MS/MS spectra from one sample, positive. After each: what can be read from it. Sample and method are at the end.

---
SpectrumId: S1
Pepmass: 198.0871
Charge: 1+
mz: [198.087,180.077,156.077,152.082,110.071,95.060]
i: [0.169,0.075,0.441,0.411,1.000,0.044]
[M+H]+, C8H11N3O3, n1c[nH]c(CC(NC(C)=O)C(=O)O)c1, N-Acetylhistidine [level 2]. Class: Organic acids and derivatives / Carboxylic acids and derivatives. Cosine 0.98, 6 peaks. Elutes at 0.3 min.
Fragment ions: 198.087 precursor; 180.077 C8H10N3O2+ (loss of H2O); 156.077 C6H10N3O2+ (loss of C2H2O); 152.082 C7H10N3O+ (loss of CH2O2); 110.071 C5H8N3+ histidine immonium; 95.060 C5H7N2+

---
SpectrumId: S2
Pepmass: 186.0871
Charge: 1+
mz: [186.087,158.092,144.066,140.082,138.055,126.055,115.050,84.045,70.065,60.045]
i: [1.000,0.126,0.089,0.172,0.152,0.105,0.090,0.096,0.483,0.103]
Composition C7H12N3O3+; not identified further. Confidence 0.93. Elutes at 0.4 min.
Fragment ions: 186.087 precursor; 158.092 C6H12N3O2+ (loss of CO); 144.066 C6H10NO3+ (loss of CH2N2); 140.082 C6H10N3O+ (loss of CH2O2); 126.055 C6H8NO2+ (loss of CH4N2O); 115.050 C4H7N2O2+ (loss of C3H5NO); 84.045 C4H6NO+; 70.065 C4H8N+; 60.045 C2H6NO+

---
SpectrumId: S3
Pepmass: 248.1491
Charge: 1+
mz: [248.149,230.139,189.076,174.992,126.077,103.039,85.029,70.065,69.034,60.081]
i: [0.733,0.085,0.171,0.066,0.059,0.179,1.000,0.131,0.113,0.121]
Lipid: CAR 4:0;O (C11H21NO5, [M+H]+). Elutes at 0.4 min.
Fragment ions: 248.149 precursor; 230.139 C11H20NO4+ (loss of H2O); 189.076 C8H13O5+ (loss of C3H9N); 103.039 C4H7O3+; 85.029 C4H5O2+; 70.065 C4H8N+; 69.034 C4H5O+; 60.081 C3H10N+

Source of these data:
Species: Homo sapiens
Instrument: Q Exactive
Material: saliva
Time: 19:00 h
Extract: 80% methanol
Data set: SEED - Saliva Dataset
Repository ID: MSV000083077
